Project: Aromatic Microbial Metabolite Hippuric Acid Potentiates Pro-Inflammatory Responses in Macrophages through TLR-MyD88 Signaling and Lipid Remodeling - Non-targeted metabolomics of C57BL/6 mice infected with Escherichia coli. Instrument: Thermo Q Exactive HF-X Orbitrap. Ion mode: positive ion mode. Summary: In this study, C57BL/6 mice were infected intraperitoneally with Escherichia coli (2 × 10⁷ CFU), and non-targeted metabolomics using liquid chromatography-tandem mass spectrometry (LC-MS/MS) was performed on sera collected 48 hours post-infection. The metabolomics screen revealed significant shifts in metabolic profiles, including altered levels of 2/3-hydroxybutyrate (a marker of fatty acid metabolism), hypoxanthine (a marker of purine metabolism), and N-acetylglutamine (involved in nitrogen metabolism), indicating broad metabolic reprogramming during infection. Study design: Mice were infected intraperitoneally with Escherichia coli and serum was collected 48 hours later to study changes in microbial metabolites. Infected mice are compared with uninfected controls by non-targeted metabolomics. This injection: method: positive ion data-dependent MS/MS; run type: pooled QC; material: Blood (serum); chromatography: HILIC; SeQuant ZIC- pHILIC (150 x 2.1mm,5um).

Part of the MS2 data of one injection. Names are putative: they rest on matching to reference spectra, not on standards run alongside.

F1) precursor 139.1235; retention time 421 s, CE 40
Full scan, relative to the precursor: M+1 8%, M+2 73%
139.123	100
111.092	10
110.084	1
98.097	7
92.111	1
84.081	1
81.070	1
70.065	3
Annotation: The ion is C8H15N2+.
Assigned peaks: 70.065 = C4H8N+ (C4H7N lost); 81.070 = C6H9+ (C2H6N2 lost); 84.081 = C5H10N+ (C3H5N lost); 98.097 = C6H12N+ (C2H3N lost); 111.092 = C6H11N2+ (C2H4 lost); 139.123 = C8H15N2+ (precursor)

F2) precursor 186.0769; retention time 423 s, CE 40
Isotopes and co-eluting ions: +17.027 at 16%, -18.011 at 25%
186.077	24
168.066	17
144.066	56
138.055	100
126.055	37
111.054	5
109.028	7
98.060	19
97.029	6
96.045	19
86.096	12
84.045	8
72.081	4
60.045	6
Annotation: The ion is C8H12NO4+.
Chance of each structure: 30% N-acetylglucosamine, CC(=O)NC1C(O)OC(CO)C(O)C1O as [M+H-2H2O]+; 13% N-Acetyl-D-Mannosamine, CC(=O)NC(C=O)C(O)C(O)C(O)CO as [M+H-2H2O]+; 9% CC(=O)NC1C2OCC(O2)C(O)C1O as [M+H-H2O]+; 8% 2-Acetamidoglucal, CC(=O)NC1=COC(CO)C(O)C1O as [M+H-H2O]+; 6% CC(=O)NC1=CC(O)C(CO)OC1O as [M+H-H2O]+; 34% other
Assigned peaks: 60.045 = C2H6NO+; 72.081 = C4H10N+; 84.045 = C4H6NO+; 86.096 = C5H12N+ (C3O4 lost); 96.045 = C5H6NO+ (C3H6O3 lost); 97.029 = C5H5O2+ (C3H7NO2 lost); 98.060 = C5H8NO+ (C3H4O3 lost); 109.028 = C6H5O2+ (C2H7NO2 lost); 126.055 = C6H8NO2+ (C2H4O2 lost); 138.055 = C7H8NO2+ (CH4O2 lost); 144.066 = C6H10NO3+ (C2H2O lost); 168.066 = C8H10NO3+ (H2O lost); 186.077 = C8H12NO4+ (precursor)

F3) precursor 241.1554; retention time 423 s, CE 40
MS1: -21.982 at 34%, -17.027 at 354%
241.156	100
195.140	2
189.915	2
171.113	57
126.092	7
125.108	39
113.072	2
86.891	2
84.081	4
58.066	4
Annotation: The ion is C12H21N2O3+. Likely class: Carboxylic acids and derivatives.
Assigned peaks: 58.066 = C3H8N+; 84.081 = C5H10N+; 125.108 = C7H13N2+; 126.092 = C7H12NO+; 171.113 = C8H15N2O2+ (C4H6O lost); 241.156 = C12H21N2O3+ (precursor)

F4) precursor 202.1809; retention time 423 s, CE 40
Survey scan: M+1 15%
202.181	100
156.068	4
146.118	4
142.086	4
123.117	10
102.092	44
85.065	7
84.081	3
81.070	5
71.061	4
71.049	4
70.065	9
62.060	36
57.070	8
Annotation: Formula C11H23NO2, ion [M+H]+. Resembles 4-Hydroxy-1-(2-hydroxyethyl)-2,2,6,6-tetramethylpiperidine (CC1(C)CC(O)CC(C)(C)N1CCO) but not peak for peak; possibly an isomer.
Assigned peaks: 57.070 = C4H9+; 62.060 = C2H8NO+; 81.070 = C6H9+; 84.081 = C5H10N+; 85.065 = C5H9O+; 102.092 = C5H12NO+; 123.117 = C9H15+ (C2H9NO2 lost); 146.118 = C7H16NO2+ (C4H8 lost); 202.181 = C11H24NO2+ (precursor)

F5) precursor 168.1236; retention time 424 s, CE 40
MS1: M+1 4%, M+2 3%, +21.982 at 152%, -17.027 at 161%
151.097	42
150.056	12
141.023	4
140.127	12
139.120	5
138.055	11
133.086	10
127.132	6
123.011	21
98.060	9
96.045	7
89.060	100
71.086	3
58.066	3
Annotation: The ion is C6H18NO4+. Another ion of the same compound would help confirm this.
Assigned peaks: 89.060 = C4H9O2+ (C2H9NO2 lost); 133.086 = C6H13O3+ (H2O + NH3 lost); 151.097 = C6H15O4+ (NH3 lost)

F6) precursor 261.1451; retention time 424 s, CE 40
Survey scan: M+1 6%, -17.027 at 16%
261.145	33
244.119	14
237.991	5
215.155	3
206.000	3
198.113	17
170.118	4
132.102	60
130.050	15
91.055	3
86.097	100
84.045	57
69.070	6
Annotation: [M+H]+, C11H20N2O5, CC(C)CC(NC(=O)CCC(N)C(=O)O)C(=O)O, gamma-Glutamylleucine [level 2] Isomers are not excluded.
Assigned peaks: 84.045 = C4H6NO+; 86.097 = C5H12N+; 130.050 = C5H8NO3+; 132.102 = C6H14NO2+; 170.118 = C9H16NO2+ (C2H5NO3 lost); 198.113 = C10H16NO3+ (CH5NO2 lost); 244.119 = C11H18NO5+ (NH3 lost); 261.145 = C11H21N2O5+ (precursor)

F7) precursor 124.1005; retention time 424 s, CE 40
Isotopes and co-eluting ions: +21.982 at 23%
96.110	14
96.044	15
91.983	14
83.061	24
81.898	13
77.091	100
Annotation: No annotation.

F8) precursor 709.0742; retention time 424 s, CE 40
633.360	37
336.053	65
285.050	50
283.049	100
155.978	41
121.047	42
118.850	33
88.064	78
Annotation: No annotation.

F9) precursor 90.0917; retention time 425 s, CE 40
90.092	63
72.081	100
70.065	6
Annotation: The ion is C4H12NO+. Likely class: Organonitrogen compounds. Possibly formed in the source.
Assigned peaks: 72.081 = C4H10N+ (H2O lost); 90.092 = C4H12NO+ (precursor)

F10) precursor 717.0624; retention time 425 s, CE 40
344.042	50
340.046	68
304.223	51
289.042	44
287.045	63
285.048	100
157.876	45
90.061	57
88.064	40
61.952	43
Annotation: No confident match or formula.

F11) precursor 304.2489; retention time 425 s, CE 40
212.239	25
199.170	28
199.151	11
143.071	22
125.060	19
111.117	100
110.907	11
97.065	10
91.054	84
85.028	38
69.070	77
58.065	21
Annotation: The ion is C16H34NO4+.
Assigned peaks: 69.070 = C5H9+; 85.028 = C4H5O2+; 91.054 = C7H7+; 97.065 = C6H9O+; 111.117 = C8H15+; 125.060 = C7H9O2+; 143.071 = C7H11O3+; 199.170 = C12H23O2+; 212.239 = C14H30N+ (C2H4O4 lost)

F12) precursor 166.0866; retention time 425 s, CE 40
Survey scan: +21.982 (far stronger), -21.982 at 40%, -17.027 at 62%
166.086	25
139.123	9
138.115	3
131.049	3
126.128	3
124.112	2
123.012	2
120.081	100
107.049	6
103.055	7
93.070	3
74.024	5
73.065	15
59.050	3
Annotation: The ion is C9H12NO2+. Likely class: Carboxylic acids and derivatives.
Assigned peaks: 73.065 = C4H9O+ (C5H3NO lost); 74.024 = C2H4NO2+ (C7H8 lost); 103.055 = C8H7+ (CH5NO2 lost); 107.049 = C7H7O+ (C2H5NO lost); 120.081 = C8H10N+ (CH2O2 lost); 166.086 = C9H12NO2+ (precursor)
